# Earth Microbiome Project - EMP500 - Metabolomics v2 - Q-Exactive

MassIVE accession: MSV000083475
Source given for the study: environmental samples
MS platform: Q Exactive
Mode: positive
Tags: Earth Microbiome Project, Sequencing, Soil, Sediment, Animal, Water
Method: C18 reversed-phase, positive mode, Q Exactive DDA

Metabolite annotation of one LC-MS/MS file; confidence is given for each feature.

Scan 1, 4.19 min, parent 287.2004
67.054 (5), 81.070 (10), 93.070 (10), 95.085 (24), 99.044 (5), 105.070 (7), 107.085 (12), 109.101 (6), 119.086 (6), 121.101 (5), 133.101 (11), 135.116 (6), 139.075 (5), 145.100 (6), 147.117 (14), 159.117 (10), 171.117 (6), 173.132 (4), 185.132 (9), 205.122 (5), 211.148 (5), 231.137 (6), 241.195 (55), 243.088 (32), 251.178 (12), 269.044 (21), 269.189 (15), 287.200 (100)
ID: The ion is C19H27O2+. Confidence 1.00.
Peak formulas, by exact mass: 67.054 C5H7+; 81.070 C6H9+; 93.070 C7H9+ loss of C12H18O2; 95.085 C7H11+ loss of C12H16O2; 99.044 C5H7O2+ loss of C14H20; 105.070 C8H9+ loss of C11H18O2; 107.085 C8H11+ loss of C11H16O2; 109.101 C8H13+ loss of C11H14O2; 119.086 C9H11+ loss of C10H16O2; 133.101 C10H13+ loss of C9H14O2; 139.075 C8H11O2+ loss of C11H16; 145.100 C11H13+ loss of C8H14O2; 147.117 C11H15+ loss of C8H12O2; 159.117 C12H15+ loss of C7H12O2; 171.117 C13H15+ loss of C6H12O2; 173.132 C13H17+ loss of C6H10O2; 185.132 C14H17+ loss of C5H10O2; 205.122 C13H17O2+ loss of C6H10; 211.148 C16H19+ loss of C3H8O2; 231.137 C15H19O2+ loss of C4H8; 241.195 C18H25+ loss of CH2O2; 251.178 C19H23+ loss of 2 H2O; 269.189 C19H25O+ loss of H2O; 287.200 C19H27O2+ precursor

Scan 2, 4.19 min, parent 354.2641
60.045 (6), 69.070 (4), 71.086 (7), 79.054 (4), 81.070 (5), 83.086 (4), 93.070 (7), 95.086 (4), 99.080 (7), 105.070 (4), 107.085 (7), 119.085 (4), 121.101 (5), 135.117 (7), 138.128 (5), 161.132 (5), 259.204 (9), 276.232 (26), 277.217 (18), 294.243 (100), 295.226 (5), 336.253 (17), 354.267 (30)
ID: The ion is C20H36NO4+. Confidence 1.00.
Peak formulas, by exact mass: 60.045 C2H6NO+; 69.070 C5H9+; 71.086 C5H11+; 79.054 C6H7+; 81.070 C6H9+; 83.086 C6H11+; 93.070 C7H9+; 95.086 C7H11+; 99.080 C6H11O+; 105.070 C8H9+; 107.085 C8H11+; 119.085 C9H11+; 138.128 C9H16N+; 161.132 C12H17+ loss of C8H19NO4; 276.232 C18H30NO+ loss of C2H6O3; 277.217 C18H29O2+ loss of C2H7NO2; 294.243 C18H32NO2+ loss of C2H4O2; 295.226 C18H31O3+ loss of C2H5NO; 336.253 C20H34NO3+ loss of H2O; 354.267 C20H36NO4+ precursor

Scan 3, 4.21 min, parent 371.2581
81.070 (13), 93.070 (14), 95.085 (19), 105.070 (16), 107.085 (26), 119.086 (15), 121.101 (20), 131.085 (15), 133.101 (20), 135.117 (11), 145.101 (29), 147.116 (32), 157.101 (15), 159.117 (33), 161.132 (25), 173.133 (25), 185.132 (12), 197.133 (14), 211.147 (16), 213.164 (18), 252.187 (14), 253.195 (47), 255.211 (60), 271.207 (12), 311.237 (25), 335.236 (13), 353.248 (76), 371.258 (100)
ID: The ion is C24H35O3+. Likely class: Steroids and steroid derivatives. Confidence 1.00.
Peak formulas, by exact mass: 81.070 C6H9+; 93.070 C7H9+; 95.085 C7H11+; 105.070 C8H9+; 107.085 C8H11+; 119.086 C9H11+; 131.085 C10H11+; 133.101 C10H13+; 145.101 C11H13+; 147.116 C11H15+; 157.101 C12H13+; 159.117 C12H15+; 161.132 C12H17+; 173.133 C13H17+ loss of C11H18O3; 185.132 C14H17+ loss of C10H18O3; 197.133 C15H17+ loss of C9H18O3; 211.147 C16H19+ loss of C8H16O3; 213.164 C16H21+ loss of C8H14O3; 252.187 C19H24+•; 253.195 C19H25+ loss of C5H10O3; 255.211 C19H27+ loss of C5H8O3; 311.237 C22H31O+ loss of C2H4O2; 335.236 C24H31O+ loss of 2 H2O; 353.248 C24H33O2+ loss of H2O; 371.258 C24H35O3+ precursor

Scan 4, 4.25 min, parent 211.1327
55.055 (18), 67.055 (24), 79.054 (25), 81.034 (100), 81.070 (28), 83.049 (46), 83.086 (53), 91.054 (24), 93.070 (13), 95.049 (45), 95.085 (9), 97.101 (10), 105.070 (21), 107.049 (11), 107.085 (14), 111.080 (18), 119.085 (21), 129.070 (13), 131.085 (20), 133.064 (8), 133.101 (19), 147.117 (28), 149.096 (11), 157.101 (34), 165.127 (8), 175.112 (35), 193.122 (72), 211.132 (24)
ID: The ion is C12H19O3+. Confidence 1.00.
Peak formulas, by exact mass: 55.055 C4H7+ loss of C8H12O3; 67.055 C5H7+ loss of C7H12O3; 79.054 C6H7+ loss of C6H12O3; 81.034 C5H5O+ loss of C7H14O2; 81.070 C6H9+ loss of C6H10O3; 83.049 C5H7O+ loss of C7H12O2; 83.086 C6H11+ loss of C6H8O3; 91.054 C7H7+ loss of C5H12O3; 93.070 C7H9+ loss of C5H10O3; 95.049 C6H7O+ loss of C6H12O2; 95.085 C7H11+ loss of C5H8O3; 97.101 C7H13+ loss of C5H6O3; 105.070 C8H9+ loss of C4H10O3; 107.049 C7H7O+ loss of C5H12O2; 107.085 C8H11+ loss of C4H8O3; 111.080 C7H11O+ loss of C5H8O2; 119.085 C9H11+ loss of C3H8O3; 129.070 C10H9+ loss of C2H10O3; 131.085 C10H11+ loss of C2H8O3; 133.064 C9H9O+ loss of C3H10O2; 133.101 C10H13+ loss of C2H6O3; 147.117 C11H15+ loss of CH2O2 + H2O; 149.096 C10H13O+ loss of C2H6O2; 157.101 C12H13+ loss of 3 H2O; 165.127 C11H17O+ loss of CH2O2; 175.112 C12H15O+ loss of 2 H2O; 193.122 C12H17O2+ loss of H2O; 211.132 C12H19O3+ precursor

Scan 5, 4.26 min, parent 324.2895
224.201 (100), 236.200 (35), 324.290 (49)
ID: The ion is C20H38NO2+. Confidence 0.98.
Peak formulas, by exact mass: 224.201 C14H26NO+ loss of C6H12O; 236.200 C15H26NO+ loss of C5H12O; 324.290 C20H38NO2+ precursor
Possible structures for C20H37NO2 [M+H]+ (probability): 17-(4,5-dihydro-1,3-oxazol-2-yl)heptadec-8-en-6-ol, CCCCCC(O)CC=CCCCCCCCCC1=NCCO1: 0.14; other: 0.86

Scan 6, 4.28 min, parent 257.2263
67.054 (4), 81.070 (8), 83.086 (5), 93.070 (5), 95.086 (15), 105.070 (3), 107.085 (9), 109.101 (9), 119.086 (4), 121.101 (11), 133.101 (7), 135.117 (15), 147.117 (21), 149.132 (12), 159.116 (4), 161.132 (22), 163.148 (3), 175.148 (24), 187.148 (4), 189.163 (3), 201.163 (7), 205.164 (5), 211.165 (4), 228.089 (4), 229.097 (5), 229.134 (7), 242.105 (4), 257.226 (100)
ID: The ion is C19H29+. Likely class: Steroids and steroid derivatives. Confidence 1.00.
Peak formulas, by exact mass: 67.054 C5H7+ loss of C14H22; 81.070 C6H9+ loss of C13H20; 83.086 C6H11+ loss of C13H18; 93.070 C7H9+ loss of C12H20; 95.086 C7H11+ loss of C12H18; 105.070 C8H9+ loss of C11H20; 107.085 C8H11+ loss of C11H18; 109.101 C8H13+ loss of C11H16; 119.086 C9H11+ loss of C10H18; 133.101 C10H13+ loss of C9H16; 147.117 C11H15+ loss of C8H14; 149.132 C11H17+ loss of C8H12; 159.116 C12H15+ loss of C7H14; 161.132 C12H17+ loss of C7H12; 163.148 C12H19+ loss of C7H10; 175.148 C13H19+ loss of C6H10; 187.148 C14H19+ loss of C5H10; 189.163 C14H21+ loss of C5H8; 201.163 C15H21+ loss of C4H8; 257.226 C19H29+ precursor
Possible structures (probability): Androstane-3,17-diol, CC12CCC3C(CCC4CC(O)CCC43C)C1CCC2O as [M+H-2H2O]+: 0.12; CC12CCCC1C1CC=C3CC(O)CCC3(C)C1CC2 as [M+H-H2O]+: 0.09; CC12CCCC=C1CCC1C2CCC2(C)C(O)CCC12 as [M+H-H2O]+: 0.09; other: 0.70

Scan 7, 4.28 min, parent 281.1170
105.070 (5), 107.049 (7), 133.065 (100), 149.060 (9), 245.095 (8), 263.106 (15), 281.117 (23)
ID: The ion is C18H17O3+. Likely class: Furanoid lignans. Confidence 0.98.
Peak formulas, by exact mass: 105.070 C8H9+ loss of C10H8O3; 107.049 C7H7O+ loss of C11H10O2; 133.065 C9H9O+ loss of C9H8O2; 149.060 C9H9O2+ loss of C9H8O; 245.095 C18H13O+ loss of 2 H2O; 263.106 C18H15O2+ loss of H2O; 281.117 C18H17O3+ precursor
Possible structures for C18H18O4 [M+H-H2O]+ (probability): Enterolactone, O=C1OCC(Cc2cccc(O)c2)C1Cc1cccc(O)c1: 0.30; other: 0.70

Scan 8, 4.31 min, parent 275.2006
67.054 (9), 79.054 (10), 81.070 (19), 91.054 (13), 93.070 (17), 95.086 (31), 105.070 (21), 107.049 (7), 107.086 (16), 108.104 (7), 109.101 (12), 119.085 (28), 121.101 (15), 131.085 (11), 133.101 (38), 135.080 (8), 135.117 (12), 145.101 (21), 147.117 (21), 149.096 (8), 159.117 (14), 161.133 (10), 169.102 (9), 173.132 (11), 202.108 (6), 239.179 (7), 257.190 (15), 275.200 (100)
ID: The ion is C18H27O2+. Confidence 1.00.
Peak formulas, by exact mass: 67.054 C5H7+; 79.054 C6H7+ loss of C12H20O2; 81.070 C6H9+ loss of C12H18O2; 91.054 C7H7+ loss of C11H20O2; 93.070 C7H9+ loss of C11H18O2; 95.086 C7H11+ loss of C11H16O2; 105.070 C8H9+ loss of C10H18O2; 107.049 C7H7O+ loss of C11H20O; 107.086 C8H11+ loss of C10H16O2; 109.101 C8H13+ loss of C10H14O2; 119.085 C9H11+ loss of C9H16O2; 131.085 C10H11+ loss of C8H16O2; 133.101 C10H13+ loss of C8H14O2; 135.080 C9H11O+ loss of C9H16O; 145.101 C11H13+ loss of C7H14O2; 147.117 C11H15+ loss of C7H12O2; 149.096 C10H13O+ loss of C8H14O; 159.117 C12H15+ loss of C6H12O2; 161.133 C12H17+ loss of C6H10O2; 173.132 C13H17+ loss of C5H10O2; 239.179 C18H23+ loss of 2 H2O; 257.190 C18H25O+ loss of H2O; 275.200 C18H27O2+ precursor

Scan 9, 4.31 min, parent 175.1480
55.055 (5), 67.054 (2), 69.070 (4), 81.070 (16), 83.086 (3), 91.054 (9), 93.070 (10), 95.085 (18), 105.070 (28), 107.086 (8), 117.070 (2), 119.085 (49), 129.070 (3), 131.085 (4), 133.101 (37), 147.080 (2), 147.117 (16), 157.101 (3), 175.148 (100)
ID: The ion is C13H19+. Confidence 1.00.
Peak formulas, by exact mass: 55.055 C4H7+ loss of C9H12; 67.054 C5H7+ loss of C8H12; 69.070 C5H9+ loss of C8H10; 81.070 C6H9+ loss of C7H10; 83.086 C6H11+ loss of C7H8; 91.054 C7H7+ loss of C6H12; 93.070 C7H9+ loss of C6H10; 95.085 C7H11+ loss of C6H8; 105.070 C8H9+ loss of C5H10; 107.086 C8H11+ loss of C5H8; 117.070 C9H9+ loss of C4H10; 119.085 C9H11+ loss of C4H8; 131.085 C10H11+ loss of C3H8; 133.101 C10H13+ loss of C3H6; 147.117 C11H15+ loss of C2H4; 175.148 C13H19+ precursor
Possible structures for C13H20O [M+H-H2O]+ (probability): 2,5,5-trimethyl-1,3,6,7-tetrahydronaphthalen-2-ol, CC1(O)CC=C2C(=CCCC2(C)C)C1: 0.12; CC1=CC2=CC(O)CC(C)(C)C2CC1 (in silico): 0.03; other: 0.85

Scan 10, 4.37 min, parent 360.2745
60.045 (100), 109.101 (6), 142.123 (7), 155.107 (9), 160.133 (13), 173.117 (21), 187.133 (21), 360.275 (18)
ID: Ion C19H38NO5+, likely [M+H]+ of C19H37NO5; structure open. Confidence 0.86.
Peak formulas, by exact mass: 60.045 C2H6NO+; 109.101 C8H13+; 142.123 C8H16NO+; 155.107 C9H15O2+; 160.133 C8H18NO2+; 173.117 C9H17O3+ loss of C10H21NO2; 187.133 C10H19O3+ loss of C9H19NO2; 360.275 C19H38NO5+ precursor

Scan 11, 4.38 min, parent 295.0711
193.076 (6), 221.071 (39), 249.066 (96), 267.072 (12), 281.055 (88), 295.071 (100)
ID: The ion is C16H11N2O4+. Confidence 0.99.
Peak formulas, by exact mass: 193.076 C13H9N2+ loss of C3H2O4; 221.071 C14H9N2O+ loss of C2H2O3; 249.066 C15H9N2O2+ loss of CH2O2; 281.055 C15H9N2O4+ loss of CH2; 295.071 C16H11N2O4+ precursor

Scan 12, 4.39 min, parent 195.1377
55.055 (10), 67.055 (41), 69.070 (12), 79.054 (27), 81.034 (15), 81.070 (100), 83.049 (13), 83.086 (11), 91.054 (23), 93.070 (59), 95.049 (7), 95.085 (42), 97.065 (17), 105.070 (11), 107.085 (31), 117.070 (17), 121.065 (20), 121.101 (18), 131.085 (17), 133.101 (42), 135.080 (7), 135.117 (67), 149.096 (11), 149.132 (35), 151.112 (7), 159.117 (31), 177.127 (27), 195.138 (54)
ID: The ion is C12H19O2+. Confidence 1.00.
Peak formulas, by exact mass: 55.055 C4H7+ loss of C8H12O2; 67.055 C5H7+ loss of C7H12O2; 69.070 C5H9+ loss of C7H10O2; 79.054 C6H7+ loss of C6H12O2; 81.034 C5H5O+ loss of C7H14O; 81.070 C6H9+ loss of C6H10O2; 83.049 C5H7O+ loss of C7H12O; 83.086 C6H11+ loss of C6H8O2; 91.054 C7H7+ loss of C5H12O2; 93.070 C7H9+ loss of C5H10O2; 95.049 C6H7O+ loss of C6H12O; 95.085 C7H11+ loss of C5H8O2; 97.065 C6H9O+ loss of C6H10O; 105.070 C8H9+ loss of C4H10O2; 107.085 C8H11+ loss of C4H8O2; 117.070 C9H9+ loss of C3H10O2; 121.065 C8H9O+ loss of C4H10O; 131.085 C10H11+ loss of C2H8O2; 133.101 C10H13+ loss of C2H6O2; 135.080 C9H11O+ loss of C3H8O; 149.096 C10H13O+ loss of C2H6O; 149.132 C11H17+ loss of CH2O2; 151.112 C10H15O+ loss of C2H4O; 159.117 C12H15+ loss of 2 H2O; 177.127 C12H17O+ loss of H2O; 195.138 C12H19O2+ precursor

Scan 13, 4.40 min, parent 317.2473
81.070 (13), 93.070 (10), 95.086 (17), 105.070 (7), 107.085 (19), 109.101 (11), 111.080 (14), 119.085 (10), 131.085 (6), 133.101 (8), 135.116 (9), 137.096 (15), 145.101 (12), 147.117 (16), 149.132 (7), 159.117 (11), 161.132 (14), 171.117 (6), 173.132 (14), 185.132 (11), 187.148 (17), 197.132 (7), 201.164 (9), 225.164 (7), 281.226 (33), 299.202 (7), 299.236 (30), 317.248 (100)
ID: The ion is C21H33O2+. Confidence 1.00.
Peak formulas, by exact mass: 81.070 C6H9+; 93.070 C7H9+; 95.086 C7H11+; 105.070 C8H9+; 107.085 C8H11+; 109.101 C8H13+; 111.080 C7H11O+; 119.085 C9H11+ loss of C12H22O2; 131.085 C10H11+ loss of C11H22O2; 133.101 C10H13+ loss of C11H20O2; 137.096 C9H13O+ loss of C12H20O; 145.101 C11H13+ loss of C10H20O2; 147.117 C11H15+ loss of C10H18O2; 149.132 C11H17+ loss of C10H16O2; 159.117 C12H15+ loss of C9H18O2; 161.132 C12H17+ loss of C9H16O2; 171.117 C13H15+ loss of C8H18O2; 173.132 C13H17+ loss of C8H16O2; 185.132 C14H17+ loss of C7H16O2; 187.148 C14H19+ loss of C7H14O2; 201.164 C15H21+ loss of C6H12O2; 281.226 C21H29+ loss of 2 H2O; 299.236 C21H31O+ loss of H2O; 317.248 C21H33O2+ precursor

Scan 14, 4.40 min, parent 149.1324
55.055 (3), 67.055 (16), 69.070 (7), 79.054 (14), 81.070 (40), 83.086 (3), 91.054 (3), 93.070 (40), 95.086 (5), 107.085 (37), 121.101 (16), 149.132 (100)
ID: The ion is C11H17+. Confidence 1.00.
Peak formulas, by exact mass: 55.055 C4H7+ loss of C7H10; 67.055 C5H7+ loss of C6H10; 69.070 C5H9+ loss of C6H8; 79.054 C6H7+ loss of C5H10; 81.070 C6H9+ loss of C5H8; 83.086 C6H11+ loss of C5H6; 91.054 C7H7+ loss of C4H10; 93.070 C7H9+ loss of C4H8; 95.086 C7H11+ loss of C4H6; 107.085 C8H11+ loss of C3H6; 149.132 C11H17+ precursor

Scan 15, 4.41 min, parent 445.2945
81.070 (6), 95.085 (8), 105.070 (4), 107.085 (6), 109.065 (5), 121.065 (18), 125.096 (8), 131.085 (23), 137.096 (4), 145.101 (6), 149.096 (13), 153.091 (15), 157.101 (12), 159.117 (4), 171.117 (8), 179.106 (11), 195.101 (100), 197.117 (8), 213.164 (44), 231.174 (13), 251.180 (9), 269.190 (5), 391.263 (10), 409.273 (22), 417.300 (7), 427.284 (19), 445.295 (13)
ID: The ion is C27H41O5+. Confidence 0.99.
Peak formulas, by exact mass: 81.070 C6H9+; 95.085 C7H11+; 105.070 C8H9+; 107.085 C8H11+; 109.065 C7H9O+; 121.065 C8H9O+; 125.096 C8H13O+; 131.085 C10H11+; 137.096 C9H13O+; 145.101 C11H13+; 149.096 C10H13O+; 153.091 C9H13O2+; 157.101 C12H13+; 159.117 C12H15+; 171.117 C13H15+; 179.106 C11H15O2+; 195.101 C11H15O3+; 197.117 C11H17O3+; 213.164 C16H21+; 231.174 C16H23O+; 251.180 C19H23+ loss of C8H18O5; 269.190 C19H25O+ loss of C8H16O4; 391.263 C27H35O2+ loss of 3 H2O; 409.273 C27H37O3+ loss of 2 H2O; 417.300 C26H41O4+ loss of CO; 427.284 C27H39O4+ loss of H2O; 445.295 C27H41O5+ precursor

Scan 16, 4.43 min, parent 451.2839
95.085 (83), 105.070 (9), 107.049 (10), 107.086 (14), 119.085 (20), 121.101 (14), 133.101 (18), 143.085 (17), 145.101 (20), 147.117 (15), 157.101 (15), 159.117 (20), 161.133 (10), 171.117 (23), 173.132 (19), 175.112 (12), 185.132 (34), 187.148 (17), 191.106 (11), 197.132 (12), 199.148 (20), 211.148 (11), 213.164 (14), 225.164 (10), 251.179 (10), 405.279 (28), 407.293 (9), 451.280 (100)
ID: Unknown.

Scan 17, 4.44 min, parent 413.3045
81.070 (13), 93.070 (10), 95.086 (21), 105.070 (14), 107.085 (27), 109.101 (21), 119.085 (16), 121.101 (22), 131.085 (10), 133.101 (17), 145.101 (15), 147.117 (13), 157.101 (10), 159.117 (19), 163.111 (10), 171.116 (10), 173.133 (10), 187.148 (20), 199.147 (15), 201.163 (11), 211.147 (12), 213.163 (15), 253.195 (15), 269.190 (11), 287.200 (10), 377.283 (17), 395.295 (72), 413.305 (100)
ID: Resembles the [M+H-H2O]+ spectrum of 9-acetyl-17-hydroxy-10,14-dimethyl-20-oxahexacyclo[11.9.0.0<2,10>.0<4,9>.0<14, 19>.0<19,21>]docosane (CC(=O)C12CCCCC1CC1C3CC4OC45CC(O)CCC5(C)C3CCC12C, m/z 369.2788); the precursor differs by +C2H4O. That gives C27H41O3+. The formula is firmer than the structure.
Peak formulas, by exact mass: 81.070 C6H9+; 93.070 C7H9+; 95.086 C7H11+; 105.070 C8H9+; 107.085 C8H11+; 109.101 C8H13+; 119.085 C9H11+; 131.085 C10H11+; 133.101 C10H13+; 145.101 C11H13+; 147.117 C11H15+; 157.101 C12H13+; 159.117 C12H15+; 163.111 C11H15O+; 171.116 C13H15+; 173.133 C13H17+; 187.148 C14H19+; 199.147 C15H19+; 201.163 C15H21+; 213.163 C16H21+; 269.190 C19H25O+ loss of C8H16O2; 377.283 C27H37O+ loss of 2 H2O; 395.295 C27H39O2+ loss of H2O; 413.305 C27H41O3+ precursor

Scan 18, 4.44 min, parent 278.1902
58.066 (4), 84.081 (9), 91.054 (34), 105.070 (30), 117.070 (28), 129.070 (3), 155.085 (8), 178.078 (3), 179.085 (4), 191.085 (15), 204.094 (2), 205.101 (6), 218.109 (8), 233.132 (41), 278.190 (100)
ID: Level 2: Amitriptyline | C20H23N | [M+H]+ | CN(C)CCC=C1c2ccccc2CCc2ccccc21 A positional isomer or stereoisomer could give the same spectrum. Compound class: Benzenoids > Dibenzocycloheptenes.
Peak formulas, by exact mass: 58.066 C3H8N+ dimethyliminium; 84.081 C5H10N+ loss of C15H14; 91.054 C7H7+ benzyl/tropylium; 105.070 C8H9+ loss of C12H15N; 117.070 C9H9+ loss of C11H15N; 129.070 C10H9+ loss of C10H15N; 155.085 C12H11+ loss of C8H13N; 179.085 C14H11+ loss of C6H13N; 191.085 C15H11+ loss of C5H13N; 205.101 C16H13+ (piece *C=C1c2ccccc2CCc2ccccc21); 218.109 C17H14+•; 233.132 C18H17+ loss of C2H7N; 278.190 C20H24N+ precursor

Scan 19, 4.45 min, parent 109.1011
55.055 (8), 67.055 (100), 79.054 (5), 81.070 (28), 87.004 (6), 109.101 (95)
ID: The ion is C8H13+. Confidence 1.00.
Peak formulas, by exact mass: 55.055 C4H7+ loss of C4H6; 67.055 C5H7+ loss of C3H6; 79.054 C6H7+ loss of C2H6; 81.070 C6H9+ loss of C2H4; 109.101 C8H13+ precursor

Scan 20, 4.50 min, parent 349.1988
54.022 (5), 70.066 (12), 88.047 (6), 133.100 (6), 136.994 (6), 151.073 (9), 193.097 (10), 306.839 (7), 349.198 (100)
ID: Not annotated.

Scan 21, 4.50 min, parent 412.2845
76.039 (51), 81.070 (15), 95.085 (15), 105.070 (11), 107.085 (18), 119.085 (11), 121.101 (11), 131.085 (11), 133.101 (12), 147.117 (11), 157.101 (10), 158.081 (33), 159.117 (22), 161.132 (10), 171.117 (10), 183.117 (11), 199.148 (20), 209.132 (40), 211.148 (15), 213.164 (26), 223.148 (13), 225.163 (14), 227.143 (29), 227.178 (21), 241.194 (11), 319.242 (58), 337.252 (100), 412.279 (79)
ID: No annotation.

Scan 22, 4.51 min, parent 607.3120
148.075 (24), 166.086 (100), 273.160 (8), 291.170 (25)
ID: The ion is C33H43N4O7+. Likely class: Tetrapyrroles and derivatives. Confidence 0.97.
Peak formulas, by exact mass: 148.075 C9H10NO+; 166.086 C9H12NO2+; 273.160 C16H21N2O2+; 291.170 C16H23N2O3+
